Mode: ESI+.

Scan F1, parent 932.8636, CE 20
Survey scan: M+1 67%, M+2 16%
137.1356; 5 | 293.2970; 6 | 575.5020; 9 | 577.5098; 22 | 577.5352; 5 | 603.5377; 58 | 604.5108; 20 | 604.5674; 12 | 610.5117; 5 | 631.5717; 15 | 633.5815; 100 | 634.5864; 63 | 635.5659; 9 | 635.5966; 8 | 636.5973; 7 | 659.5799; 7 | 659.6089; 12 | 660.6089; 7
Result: Ion formula C59H114NO6+; adduct and structure open. Confidence 0.98. Elutes at 10.2 min.
Fragment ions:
660.6089 C39H82NO6+
636.5973 C40H78NO4+
635.5966 C41H79O4+
635.5659 C40H75O5+
633.5815 C41H77O4+
604.5674 C39H74NO3+
603.5377 C39H71O4+
575.5020 C37H67O4+

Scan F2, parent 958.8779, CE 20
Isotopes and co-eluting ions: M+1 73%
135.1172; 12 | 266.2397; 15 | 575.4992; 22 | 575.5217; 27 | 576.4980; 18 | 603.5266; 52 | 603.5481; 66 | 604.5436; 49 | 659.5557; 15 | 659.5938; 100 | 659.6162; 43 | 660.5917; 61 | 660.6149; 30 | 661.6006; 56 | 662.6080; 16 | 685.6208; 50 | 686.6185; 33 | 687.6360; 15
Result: Ion formula C61H116NO6+; adduct and structure open. Confidence 0.95. Elutes at 10.2 min.
Fragment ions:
662.6080 C42H80NO4+
660.6149 C39H82NO6+
660.5917 C42H78NO4+
659.6162 C40H83O6+
659.5938 C43H79O4+
659.5557 C42H75O5+
576.4980 C36H66NO4+
575.5217 C34H71O6+
575.4992 C37H67O4+
135.1172 C10H15+

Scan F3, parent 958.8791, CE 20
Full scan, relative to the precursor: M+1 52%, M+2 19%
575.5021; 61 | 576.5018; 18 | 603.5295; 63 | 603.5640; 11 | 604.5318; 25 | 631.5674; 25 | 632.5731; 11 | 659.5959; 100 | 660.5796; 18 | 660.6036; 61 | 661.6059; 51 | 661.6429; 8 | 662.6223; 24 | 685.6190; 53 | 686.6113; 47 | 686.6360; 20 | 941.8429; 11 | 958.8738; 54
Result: Ion formula C61H116NO6+; adduct and structure open. Confidence 0.98. Elutes at 10.2 min.
Fragment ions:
958.8738 precursor
686.6113 C44H80NO4+
659.5959 C43H79O4+
631.5674 C41H75O4+
576.5018 C36H66NO4+
575.5021 C37H67O4+

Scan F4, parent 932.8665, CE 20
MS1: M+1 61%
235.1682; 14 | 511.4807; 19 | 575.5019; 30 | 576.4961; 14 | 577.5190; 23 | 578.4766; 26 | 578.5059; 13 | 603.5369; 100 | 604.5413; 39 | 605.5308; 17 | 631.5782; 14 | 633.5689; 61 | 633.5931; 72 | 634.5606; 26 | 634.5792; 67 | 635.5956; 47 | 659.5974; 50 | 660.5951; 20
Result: Ion formula C59H114NO6+; adduct and structure open. Confidence 0.96. Elutes at 10.2 min.
Fragment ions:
660.5951 C42H78NO4+
659.5974 C43H79O4+
635.5956 C41H79O4+
634.5792 C40H76NO4+
603.5369 C39H71O4+
578.4766 C35H64NO5+
577.5190 C37H69O4+
576.4961 C36H66NO4+
575.5019 C37H67O4+
235.1682 C15H23O2+

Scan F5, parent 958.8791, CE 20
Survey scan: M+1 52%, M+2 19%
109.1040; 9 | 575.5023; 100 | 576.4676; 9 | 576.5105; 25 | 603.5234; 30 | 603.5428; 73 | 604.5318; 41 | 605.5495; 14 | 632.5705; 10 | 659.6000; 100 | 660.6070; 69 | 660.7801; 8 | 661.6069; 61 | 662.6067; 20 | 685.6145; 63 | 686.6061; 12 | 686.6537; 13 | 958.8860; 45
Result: Ion formula C61H116NO6+; adduct and structure open. Confidence 0.99. Elutes at 10.2 min.
Fragment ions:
958.8860 precursor
686.6061 C44H80NO4+
685.6145 C45H81O4+
662.6067 C42H80NO4+
659.6000 C43H79O4+
604.5318 C38H70NO4+
575.5023 C37H67O4+

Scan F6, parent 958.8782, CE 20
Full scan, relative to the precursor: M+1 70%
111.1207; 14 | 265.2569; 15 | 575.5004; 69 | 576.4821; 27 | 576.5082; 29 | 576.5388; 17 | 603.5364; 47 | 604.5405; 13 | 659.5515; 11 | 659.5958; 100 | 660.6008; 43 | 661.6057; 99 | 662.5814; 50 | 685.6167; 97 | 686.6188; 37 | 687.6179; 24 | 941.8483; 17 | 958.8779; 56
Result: Ion formula C61H116NO6+; adduct and structure open. Class: Glycerolipids. Confidence 0.96. Elutes at 10.2 min.
Fragment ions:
958.8779 precursor
941.8483 C61H113O6+ (loss of NH3)
685.6167 C45H81O4+
659.5958 C43H79O4+
603.5364 C39H71O4+
576.5388 C37H70NO3+
575.5004 C37H67O4+

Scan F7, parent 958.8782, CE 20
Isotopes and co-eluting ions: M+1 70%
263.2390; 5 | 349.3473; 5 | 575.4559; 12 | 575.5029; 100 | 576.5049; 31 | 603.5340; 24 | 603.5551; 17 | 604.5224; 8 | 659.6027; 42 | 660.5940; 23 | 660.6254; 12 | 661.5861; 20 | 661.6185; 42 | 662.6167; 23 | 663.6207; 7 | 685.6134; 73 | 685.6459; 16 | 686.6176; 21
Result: Ion formula C61H116NO6+; adduct and structure open. Confidence 0.99. Elutes at 10.2 min.
Fragment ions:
685.6459 C46H85O3+
685.6134 C45H81O4+
661.6185 C43H81O4+
660.6254 C43H82NO3+
660.5940 C42H78NO4+
659.6027 C43H79O4+
603.5551 C36H75O6+
603.5340 C39H71O4+
575.5029 C37H67O4+
349.3473 C24H45O+
263.2390 C18H31O+

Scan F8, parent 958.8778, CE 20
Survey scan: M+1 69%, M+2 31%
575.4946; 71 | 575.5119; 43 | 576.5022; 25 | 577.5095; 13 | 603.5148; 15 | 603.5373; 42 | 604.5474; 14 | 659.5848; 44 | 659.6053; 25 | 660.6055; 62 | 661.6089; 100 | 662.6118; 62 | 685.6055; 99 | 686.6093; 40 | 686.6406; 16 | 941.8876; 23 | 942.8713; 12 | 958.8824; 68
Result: Ion formula C61H116NO6+; adduct and structure open. Confidence 0.96. Elutes at 10.3 min.
Fragment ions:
958.8824 precursor
686.6406 C45H84NO3+
662.6118 C42H80NO4+
661.6089 C43H81O4+
604.5474 C35H74NO6+
603.5373 C39H71O4+
576.5022 C36H66NO4+

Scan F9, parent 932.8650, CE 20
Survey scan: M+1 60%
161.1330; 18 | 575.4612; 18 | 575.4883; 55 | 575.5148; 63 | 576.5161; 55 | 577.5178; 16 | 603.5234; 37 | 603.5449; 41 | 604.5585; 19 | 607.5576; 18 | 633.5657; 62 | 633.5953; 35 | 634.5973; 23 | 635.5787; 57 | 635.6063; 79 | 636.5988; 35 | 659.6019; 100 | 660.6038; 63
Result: Ion formula C59H114NO6+; adduct and structure open. Class: Glycerolipids. Confidence 0.97. Elutes at 10.3 min.
Fragment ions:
659.6019 C43H79O4+
576.5161 C33H70NO6+
161.1330 C12H17+

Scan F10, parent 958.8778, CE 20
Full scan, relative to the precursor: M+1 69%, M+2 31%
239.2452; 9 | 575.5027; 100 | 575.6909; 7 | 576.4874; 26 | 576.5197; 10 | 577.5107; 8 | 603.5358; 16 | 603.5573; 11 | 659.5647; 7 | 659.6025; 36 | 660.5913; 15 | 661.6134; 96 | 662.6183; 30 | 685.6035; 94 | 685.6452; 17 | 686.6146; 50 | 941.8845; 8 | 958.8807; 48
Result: Ion formula C61H116NO6+; adduct and structure open. Class: Glycerolipids. Confidence 0.99. Elutes at 10.3 min.
Fragment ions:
958.8807 precursor
685.6452 C46H85O3+
661.6134 C43H81O4+
660.5913 C42H78NO4+
659.6025 C43H79O4+
659.5647 C42H75O5+
603.5573 C36H75O6+
603.5358 C39H71O4+
576.5197 C33H70NO6+
575.5027 C37H67O4+

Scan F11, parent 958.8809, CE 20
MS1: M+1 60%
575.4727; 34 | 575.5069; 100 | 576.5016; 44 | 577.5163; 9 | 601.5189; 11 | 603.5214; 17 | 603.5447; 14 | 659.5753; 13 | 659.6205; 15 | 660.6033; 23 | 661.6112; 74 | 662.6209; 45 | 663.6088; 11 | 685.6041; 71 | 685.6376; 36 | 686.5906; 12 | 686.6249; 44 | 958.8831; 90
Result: Ion formula C61H116NO6+; adduct and structure open. Confidence 0.97. Elutes at 10.3 min.
Fragment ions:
958.8831 precursor
686.6249 C41H84NO6+
685.6376 C42H85O6+
661.6112 C43H81O4+
659.6205 C40H83O6+
601.5189 C39H69O4+
577.5163 C37H69O4+
576.5016 C36H66NO4+
575.5069 C37H67O4+

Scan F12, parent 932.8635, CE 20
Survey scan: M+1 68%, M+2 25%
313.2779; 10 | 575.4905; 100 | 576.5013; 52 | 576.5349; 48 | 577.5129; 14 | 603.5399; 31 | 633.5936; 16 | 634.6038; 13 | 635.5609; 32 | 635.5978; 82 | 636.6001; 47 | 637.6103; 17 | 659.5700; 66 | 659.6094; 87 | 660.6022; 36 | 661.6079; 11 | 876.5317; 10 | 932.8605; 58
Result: Ion formula C59H114NO6+; adduct and structure open. Confidence 0.97. Elutes at 10.3 min.
Fragment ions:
932.8605 precursor
637.6103 C41H81O4+
635.5978 C41H79O4+
635.5609 C40H75O5+
603.5399 C39H71O4+
576.5349 C37H70NO3+
576.5013 C36H66NO4+

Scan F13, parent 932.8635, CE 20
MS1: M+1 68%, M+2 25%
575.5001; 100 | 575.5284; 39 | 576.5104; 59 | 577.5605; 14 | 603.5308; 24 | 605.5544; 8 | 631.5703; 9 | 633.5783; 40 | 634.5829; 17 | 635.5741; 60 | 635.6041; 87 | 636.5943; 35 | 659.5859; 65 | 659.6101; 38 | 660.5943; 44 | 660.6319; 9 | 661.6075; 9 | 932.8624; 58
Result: Ion formula C59H114NO6+; adduct and structure open. Confidence 1.00. Elutes at 10.3 min.
Fragment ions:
932.8624 precursor
661.6075 C43H81O4+
660.6319 C43H82NO3+
660.5943 C42H78NO4+
636.5943 C40H78NO4+
633.5783 C41H77O4+
631.5703 C41H75O4+
605.5544 C39H73O4+
603.5308 C39H71O4+
575.5001 C37H67O4+

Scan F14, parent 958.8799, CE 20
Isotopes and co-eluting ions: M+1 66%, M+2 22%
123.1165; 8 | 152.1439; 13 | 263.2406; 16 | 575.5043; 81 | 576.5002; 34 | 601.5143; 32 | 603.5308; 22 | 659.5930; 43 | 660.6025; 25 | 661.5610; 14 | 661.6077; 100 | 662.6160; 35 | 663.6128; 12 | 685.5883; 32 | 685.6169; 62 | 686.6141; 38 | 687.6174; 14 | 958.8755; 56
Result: Ion formula C61H116NO6+; adduct and structure open. Class: Glycerolipids. Confidence 1.00. Elutes at 10.3 min.
Fragment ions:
958.8755 precursor
686.6141 C44H80NO4+
685.6169 C45H81O4+
661.6077 C43H81O4+
659.5930 C43H79O4+
603.5308 C39H71O4+
601.5143 C39H69O4+
576.5002 C36H66NO4+
575.5043 C37H67O4+
152.1439 C10H18N+
123.1165 C9H15+

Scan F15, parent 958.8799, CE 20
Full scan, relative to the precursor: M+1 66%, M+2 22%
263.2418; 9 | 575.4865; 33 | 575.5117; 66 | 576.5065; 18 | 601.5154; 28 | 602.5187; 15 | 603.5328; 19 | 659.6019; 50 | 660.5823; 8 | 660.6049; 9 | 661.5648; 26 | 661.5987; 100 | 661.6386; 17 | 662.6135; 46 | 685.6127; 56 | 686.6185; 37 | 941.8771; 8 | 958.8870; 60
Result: Ion formula C61H116NO6+; adduct and structure open. Confidence 0.96. Elutes at 10.3 min.
Fragment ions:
958.8870 precursor
685.6127 C45H81O4+
662.6135 C42H80NO4+
659.6019 C43H79O4+
603.5328 C39H71O4+
602.5187 C38H68NO4+
601.5154 C39H69O4+

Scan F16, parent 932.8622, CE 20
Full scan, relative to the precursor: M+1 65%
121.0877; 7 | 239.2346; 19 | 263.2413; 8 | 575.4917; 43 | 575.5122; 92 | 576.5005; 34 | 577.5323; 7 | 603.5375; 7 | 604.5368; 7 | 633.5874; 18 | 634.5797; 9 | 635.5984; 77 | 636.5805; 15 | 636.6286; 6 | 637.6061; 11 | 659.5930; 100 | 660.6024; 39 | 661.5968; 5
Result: Ion formula C59H114NO6+; adduct and structure open. Confidence 0.99. Elutes at 10.3 min.
Fragment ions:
659.5930 C43H79O4+
636.6286 C41H82NO3+
635.5984 C41H79O4+
634.5797 C40H76NO4+
603.5375 C39H71O4+
576.5005 C36H66NO4+

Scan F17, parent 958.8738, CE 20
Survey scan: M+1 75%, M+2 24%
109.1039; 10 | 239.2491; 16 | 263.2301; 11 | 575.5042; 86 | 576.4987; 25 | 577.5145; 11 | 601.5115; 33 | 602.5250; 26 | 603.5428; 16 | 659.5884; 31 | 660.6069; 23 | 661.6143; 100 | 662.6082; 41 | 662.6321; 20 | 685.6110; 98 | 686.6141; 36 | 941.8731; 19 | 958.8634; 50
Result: Ion formula C61H116NO6+; adduct and structure open. Confidence 1.00. Elutes at 10.3 min.
Fragment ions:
685.6110 C45H81O4+
662.6082 C42H80NO4+
661.6143 C43H81O4+
577.5145 C37H69O4+
576.4987 C36H66NO4+
575.5042 C37H67O4+

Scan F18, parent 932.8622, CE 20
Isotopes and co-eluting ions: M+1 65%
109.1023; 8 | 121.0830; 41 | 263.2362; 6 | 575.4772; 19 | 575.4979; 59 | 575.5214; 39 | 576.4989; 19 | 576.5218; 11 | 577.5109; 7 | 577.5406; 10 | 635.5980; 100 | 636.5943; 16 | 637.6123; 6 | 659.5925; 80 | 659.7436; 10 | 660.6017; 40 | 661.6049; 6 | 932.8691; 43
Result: Level 3: TG 56:2 | C59H110O6 | [M+NH4]+. Only the total of carbons and double bonds is known. Elutes at 10.3 min.
Fragment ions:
932.8691 precursor
659.7436 C47H95+
659.5925 C43H79O4+
637.6123 C41H81O4+
636.5943 C40H78NO4+
635.5980 C41H79O4+
575.5214 C34H71O6+
263.2362 C18H31O+
109.1023 C8H13+

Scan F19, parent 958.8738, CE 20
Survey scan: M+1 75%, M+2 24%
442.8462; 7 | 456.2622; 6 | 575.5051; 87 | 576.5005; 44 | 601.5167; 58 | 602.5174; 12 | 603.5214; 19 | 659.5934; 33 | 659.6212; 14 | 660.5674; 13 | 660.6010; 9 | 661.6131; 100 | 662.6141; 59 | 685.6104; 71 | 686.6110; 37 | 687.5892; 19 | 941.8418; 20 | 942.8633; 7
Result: Ion formula C61H116NO6+; adduct and structure open. Confidence 1.00. Elutes at 10.3 min.
Fragment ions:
687.5892 C44H79O5+
686.6110 C44H80NO4+
685.6104 C45H81O4+
661.6131 C43H81O4+
659.6212 C40H83O6+
659.5934 C43H79O4+
601.5167 C39H69O4+
576.5005 C36H66NO4+
575.5051 C37H67O4+

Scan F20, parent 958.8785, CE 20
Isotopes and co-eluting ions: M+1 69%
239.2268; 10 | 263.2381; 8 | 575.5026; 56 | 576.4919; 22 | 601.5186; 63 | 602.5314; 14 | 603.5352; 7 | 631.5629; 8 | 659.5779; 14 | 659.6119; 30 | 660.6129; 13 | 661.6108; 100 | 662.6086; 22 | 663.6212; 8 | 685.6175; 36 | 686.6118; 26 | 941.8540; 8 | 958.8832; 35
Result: Ion formula C61H116NO6+; adduct and structure open. Confidence 1.00. Elutes at 10.3 min.
Fragment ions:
958.8832 precursor
941.8540 C61H113O6+ (loss of NH3)
686.6118 C44H80NO4+
685.6175 C45H81O4+
662.6086 C42H80NO4+
661.6108 C43H81O4+
631.5629 C41H75O4+
603.5352 C39H71O4+
602.5314 C35H72NO6+
601.5186 C39H69O4+
575.5026 C37H67O4+
263.2381 C18H31O+

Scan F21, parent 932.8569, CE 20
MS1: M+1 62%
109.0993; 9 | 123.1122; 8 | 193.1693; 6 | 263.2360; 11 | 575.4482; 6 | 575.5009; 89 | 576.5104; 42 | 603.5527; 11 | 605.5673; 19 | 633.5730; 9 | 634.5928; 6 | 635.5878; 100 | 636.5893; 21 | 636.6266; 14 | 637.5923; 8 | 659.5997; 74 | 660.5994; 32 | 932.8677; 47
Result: Ion formula C59H114NO6+; adduct and structure open. Confidence 0.97. Elutes at 10.3 min.
Fragment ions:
932.8677 precursor
659.5997 C43H79O4+
636.6266 C41H82NO3+
603.5527 C36H75O6+
575.5009 C37H67O4+
263.2360 C18H31O+

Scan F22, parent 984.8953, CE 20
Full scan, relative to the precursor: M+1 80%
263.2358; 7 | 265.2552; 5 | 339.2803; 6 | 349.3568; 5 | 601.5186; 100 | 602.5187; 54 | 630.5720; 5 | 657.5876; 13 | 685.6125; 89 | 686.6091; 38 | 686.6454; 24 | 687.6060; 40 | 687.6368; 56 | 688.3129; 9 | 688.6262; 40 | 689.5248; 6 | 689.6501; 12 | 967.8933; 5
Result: Ion formula C63H118NO6+; adduct and structure open. Confidence 0.99. Elutes at 10.3 min.
Fragment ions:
689.6501 C45H85O4+
688.6262 C44H82NO4+
686.6454 C45H84NO3+
686.6091 C44H80NO4+
685.6125 C45H81O4+
630.5720 C37H76NO6+
602.5187 C38H68NO4+
601.5186 C39H69O4+
263.2358 C18H31O+

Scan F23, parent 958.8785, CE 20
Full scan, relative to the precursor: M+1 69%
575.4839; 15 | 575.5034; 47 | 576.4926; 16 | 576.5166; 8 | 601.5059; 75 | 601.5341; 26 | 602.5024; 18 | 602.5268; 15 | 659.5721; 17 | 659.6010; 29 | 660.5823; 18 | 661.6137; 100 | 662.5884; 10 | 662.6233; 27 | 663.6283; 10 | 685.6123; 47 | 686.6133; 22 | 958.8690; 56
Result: Level 4: C61H116NO6+. Elutes at 10.3 min.
Fragment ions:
958.8690 precursor
685.6123 C45H81O4+
661.6137 C43H81O4+
659.6010 C43H79O4+
576.5166 C33H70NO6+
575.5034 C37H67O4+

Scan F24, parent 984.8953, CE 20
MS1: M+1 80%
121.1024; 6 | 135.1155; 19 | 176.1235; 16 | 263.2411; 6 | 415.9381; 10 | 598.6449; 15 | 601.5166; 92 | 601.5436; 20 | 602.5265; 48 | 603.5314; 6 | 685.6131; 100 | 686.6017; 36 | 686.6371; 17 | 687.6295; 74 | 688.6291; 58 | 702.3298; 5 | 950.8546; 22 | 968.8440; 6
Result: Ion formula C63H118NO6+; adduct and structure open. Class: Glycerolipids. Confidence 0.99. Elutes at 10.3 min.
Fragment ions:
950.8546 C62H112NO5+ (loss of CH6O)
688.6291 C44H82NO4+
687.6295 C45H83O4+
685.6131 C45H81O4+
601.5166 C39H69O4+
135.1155 C10H15+
121.1024 C9H13+

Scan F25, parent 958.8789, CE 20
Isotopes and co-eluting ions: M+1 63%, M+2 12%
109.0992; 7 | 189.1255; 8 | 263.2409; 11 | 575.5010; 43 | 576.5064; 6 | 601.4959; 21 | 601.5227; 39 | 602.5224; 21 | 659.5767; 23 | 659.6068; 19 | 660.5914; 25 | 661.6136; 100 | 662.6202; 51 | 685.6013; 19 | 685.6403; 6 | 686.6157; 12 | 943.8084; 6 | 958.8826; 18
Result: Ion formula C61H116NO6+; adduct and structure open. Class: Glycerolipids. Confidence 0.99. Elutes at 10.3 min.
Fragment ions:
958.8826 precursor
661.6136 C43H81O4+
660.5914 C42H78NO4+
601.5227 C39H69O4+
575.5010 C37H67O4+

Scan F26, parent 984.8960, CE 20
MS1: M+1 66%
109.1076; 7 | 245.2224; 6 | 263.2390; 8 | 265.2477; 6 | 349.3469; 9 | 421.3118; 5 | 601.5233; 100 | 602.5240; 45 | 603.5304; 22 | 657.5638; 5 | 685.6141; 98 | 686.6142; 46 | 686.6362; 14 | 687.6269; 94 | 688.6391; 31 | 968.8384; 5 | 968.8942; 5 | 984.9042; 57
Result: Lipid: TG 60:4 (C63H114O6, [M+NH4]+). Only the total of carbons and double bonds is known. Elutes at 10.3 min.
Fragment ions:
984.9042 precursor
687.6269 C45H83O4+
685.6141 C45H81O4+
601.5233 C39H69O4+
421.3118 C29H41O2+
349.3469 C24H45O+
263.2390 C18H31O+

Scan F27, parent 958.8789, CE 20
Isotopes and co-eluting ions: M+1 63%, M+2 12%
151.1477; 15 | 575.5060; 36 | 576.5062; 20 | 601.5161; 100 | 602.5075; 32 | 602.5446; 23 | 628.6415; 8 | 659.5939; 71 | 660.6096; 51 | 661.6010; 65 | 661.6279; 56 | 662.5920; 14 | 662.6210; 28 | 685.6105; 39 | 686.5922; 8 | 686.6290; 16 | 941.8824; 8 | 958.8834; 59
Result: Ion formula C61H116NO6+; adduct and structure open. Class: Glycerolipids. Confidence 0.97. Elutes at 10.3 min.
Fragment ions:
958.8834 precursor
686.6290 C41H84NO6+
685.6105 C45H81O4+
660.6096 C39H82NO6+
659.5939 C43H79O4+
628.6415 C43H82NO+
601.5161 C39H69O4+
575.5060 C37H67O4+
151.1477 C11H19+

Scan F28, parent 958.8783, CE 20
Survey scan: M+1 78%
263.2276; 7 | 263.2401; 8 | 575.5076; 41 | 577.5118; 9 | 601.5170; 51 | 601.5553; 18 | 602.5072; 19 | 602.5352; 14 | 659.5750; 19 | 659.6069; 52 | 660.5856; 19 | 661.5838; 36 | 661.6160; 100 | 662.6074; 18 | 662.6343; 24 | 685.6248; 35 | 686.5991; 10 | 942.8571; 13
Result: Ion formula C61H116NO6+; adduct and structure open. Confidence 0.98. Elutes at 10.3 min.
Fragment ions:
662.6074 C42H80NO4+
661.6160 C43H81O4+
602.5352 C35H72NO6+
601.5553 C40H73O3+
601.5170 C39H69O4+
575.5076 C37H67O4+

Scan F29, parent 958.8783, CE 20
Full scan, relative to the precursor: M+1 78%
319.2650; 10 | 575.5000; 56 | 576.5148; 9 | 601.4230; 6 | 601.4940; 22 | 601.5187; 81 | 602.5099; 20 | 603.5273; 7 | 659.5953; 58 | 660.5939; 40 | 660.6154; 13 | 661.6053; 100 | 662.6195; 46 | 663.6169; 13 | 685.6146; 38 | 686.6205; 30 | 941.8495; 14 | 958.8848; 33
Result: Ion formula C61H116NO6+; adduct and structure open. Confidence 1.00. Elutes at 10.3 min.
Fragment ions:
958.8848 precursor
941.8495 C61H113O6+ (loss of NH3)
685.6146 C45H81O4+
660.6154 C39H82NO6+
660.5939 C42H78NO4+
659.5953 C43H79O4+
602.5099 C38H68NO4+
601.5187 C39H69O4+
575.5000 C37H67O4+
319.2650 C21H35O2+

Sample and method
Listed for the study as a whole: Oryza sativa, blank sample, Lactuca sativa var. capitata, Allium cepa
MS platform: Waters Xevo G2 Q-Tof
This injection: cultivar: Nanbu komugi; tissue: Endosperm; organism: Triticum aestivum
Dataset: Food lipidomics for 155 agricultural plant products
